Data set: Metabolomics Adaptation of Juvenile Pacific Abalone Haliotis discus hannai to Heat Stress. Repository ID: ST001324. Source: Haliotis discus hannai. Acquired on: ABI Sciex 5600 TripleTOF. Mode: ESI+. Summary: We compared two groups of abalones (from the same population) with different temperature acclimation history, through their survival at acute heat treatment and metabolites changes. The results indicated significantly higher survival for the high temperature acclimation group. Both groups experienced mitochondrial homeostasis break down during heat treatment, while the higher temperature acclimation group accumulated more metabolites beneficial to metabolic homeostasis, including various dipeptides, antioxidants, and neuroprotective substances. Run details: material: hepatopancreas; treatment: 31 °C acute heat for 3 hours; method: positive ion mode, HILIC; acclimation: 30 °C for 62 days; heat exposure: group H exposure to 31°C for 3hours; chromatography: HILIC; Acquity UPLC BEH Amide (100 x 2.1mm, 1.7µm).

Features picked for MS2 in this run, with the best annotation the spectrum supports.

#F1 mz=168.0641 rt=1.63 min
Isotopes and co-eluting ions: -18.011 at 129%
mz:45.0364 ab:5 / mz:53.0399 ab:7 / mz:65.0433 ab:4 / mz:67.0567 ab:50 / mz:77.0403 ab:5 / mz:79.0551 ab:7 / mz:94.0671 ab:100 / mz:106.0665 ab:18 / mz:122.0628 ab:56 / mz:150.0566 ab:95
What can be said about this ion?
Likely formula C8H9NO3 ([M+H]+, ion C8H10NO3+). Class: Pyridines and derivatives. Confidence 1.00.
Assigned peaks: 150.0566: C8H8NO2+; 106.0665: C7H8N+; 94.0671: C6H8N+; 79.0551: C6H7+; 77.0403: C6H5+; 53.0399: C4H5+
Structure candidates for C8H9NO3 [M+H]+, most likely first: 0.28 Pyridoxal, Cc1ncc(CO)c(C=O)c1O; 0.09 3-hydroxy-5-(hydroxymethyl)-4-methylpyridine-2-carbaldehyde, Cc1c(CO)cnc(C=O)c1O; 0.04 4,6-dimethyl-2-oxo-1H-pyridine-3-carboxylic acid, Cc1cc(C)c(C(=O)O)c(=O)[nH]1; 0.59 none of these

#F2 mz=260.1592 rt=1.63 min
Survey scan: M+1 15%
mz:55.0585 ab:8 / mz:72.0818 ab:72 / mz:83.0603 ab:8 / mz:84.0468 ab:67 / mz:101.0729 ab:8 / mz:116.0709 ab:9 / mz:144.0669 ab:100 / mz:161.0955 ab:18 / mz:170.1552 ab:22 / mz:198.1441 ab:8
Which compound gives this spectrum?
Likely formula C11H21N3O4 ([M+H]+, ion C11H22N3O4+). Class: Carboxylic acids and derivatives. Confidence 0.94.
Assigned peaks: 170.1552: C10H20NO+; 144.0669: C6H10NO3+; 116.0709: C5H10NO2+; 101.0729: C4H9N2O+; 83.0603: C4H7N2+; 72.0818: C4H10N+
Structure candidates for C11H21N3O4 [M+H]+, most likely first: 0.14 COC(=O)C(CCC(N)=O)NC(=O)C(N)C(C)C (in silico); 0.86 none of these

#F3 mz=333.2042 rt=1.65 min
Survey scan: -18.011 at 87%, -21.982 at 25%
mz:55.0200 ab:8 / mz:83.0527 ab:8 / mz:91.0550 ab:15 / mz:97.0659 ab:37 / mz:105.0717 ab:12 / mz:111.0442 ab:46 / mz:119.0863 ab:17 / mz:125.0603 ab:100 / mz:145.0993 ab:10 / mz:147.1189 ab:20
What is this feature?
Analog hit: 21-hydroxyprogesterone64-85-7 | CC12CCC(=O)C=C1CCC1C2CCC2(C)C(C(=O)CO)CCC12 | [M+H]+ | delta +1.9793 | +O -CH2. Ion C20H29O4+, neutral C20H28O4. The scaffold is a hypothesis.
Assigned peaks: 147.1189: C11H15+; 125.0603: C7H9O2+; 119.0863: C9H11+; 111.0442: C6H7O2+; 105.0717: C8H9+; 97.0659: C6H9O+; 91.0550: C7H7+

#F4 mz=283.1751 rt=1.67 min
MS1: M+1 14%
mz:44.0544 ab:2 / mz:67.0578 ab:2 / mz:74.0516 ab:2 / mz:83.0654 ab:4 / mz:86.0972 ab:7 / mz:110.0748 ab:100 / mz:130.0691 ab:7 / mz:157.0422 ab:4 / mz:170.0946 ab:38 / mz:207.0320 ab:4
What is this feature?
Likely formula C13H22N4O3 ([M+H]+, ion C13H23N4O3+). Class: Carboxylic acids and derivatives. Confidence 0.94.
Assigned peaks: 170.0946: C7H12N3O2+; 86.0972: C5H12N+
Structure candidates for C13H22N4O3 [M+H]+, most likely first: 0.19 COC(=O)C(Cc1cnc[nH]1)NC(=O)C(N)CC(C)C (in silico); 0.81 none of these

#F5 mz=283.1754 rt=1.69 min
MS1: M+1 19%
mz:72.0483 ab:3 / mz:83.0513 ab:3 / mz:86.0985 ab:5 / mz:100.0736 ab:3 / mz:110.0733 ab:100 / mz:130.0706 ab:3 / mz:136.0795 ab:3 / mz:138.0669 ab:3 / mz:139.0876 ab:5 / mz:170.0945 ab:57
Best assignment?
Likely formula C13H22N4O3 ([M+H]+, ion C13H23N4O3+). Class: Carboxylic acids and derivatives. Confidence 0.96.
Assigned peaks: 170.0945: C7H12N3O2+; 139.0876: C7H11N2O+; 86.0985: C5H12N+
Structure candidates for C13H22N4O3 [M+H]+, most likely first: 0.19 COC(=O)C(Cc1cnc[nH]1)NC(=O)C(N)CC(C)C (in silico); 0.81 none of these

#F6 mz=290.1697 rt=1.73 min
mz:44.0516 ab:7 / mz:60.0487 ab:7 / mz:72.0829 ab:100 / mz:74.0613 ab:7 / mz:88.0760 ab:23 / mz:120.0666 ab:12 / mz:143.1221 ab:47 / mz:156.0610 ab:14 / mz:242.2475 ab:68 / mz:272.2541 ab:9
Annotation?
Likely formula C12H23N3O5 ([M+H]+, ion C12H24N3O5+). Confidence 0.95.
Assigned peaks: 120.0666: C4H10NO3+; 88.0760: C4H10NO+; 74.0613: C3H8NO+; 72.0829: C4H10N+

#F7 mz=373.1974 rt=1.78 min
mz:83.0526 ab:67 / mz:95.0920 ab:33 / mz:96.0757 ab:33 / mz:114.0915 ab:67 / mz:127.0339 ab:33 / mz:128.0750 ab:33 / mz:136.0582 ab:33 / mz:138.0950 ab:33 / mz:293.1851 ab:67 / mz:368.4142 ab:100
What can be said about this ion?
No annotation.

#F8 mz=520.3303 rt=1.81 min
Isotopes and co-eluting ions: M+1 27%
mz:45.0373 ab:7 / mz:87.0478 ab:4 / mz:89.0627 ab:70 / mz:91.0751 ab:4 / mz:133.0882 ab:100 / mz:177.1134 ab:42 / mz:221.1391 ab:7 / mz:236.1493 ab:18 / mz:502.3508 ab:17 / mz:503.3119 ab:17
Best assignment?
[M+NH4]+ of C22H46O12: undecaethylene glycol, OCCOCCOCCOCCOCCOCCOCCOCCOCCOCCOCCO. Class: Organooxygen compounds. Confidence 0.91.
Assigned peaks: 503.3119: C22H47O12+; 236.1493: C10H22NO5+; 221.1391: C10H21O5+; 177.1134: C8H17O4+; 133.0882: C6H13O3+
Structure candidates for C22H46O12 [M+NH4]+, most likely first: 0.91 undecaethylene glycol, OCCOCCOCCOCCOCCOCCOCCOCCOCCOCCOCCO; 0.09 none of these
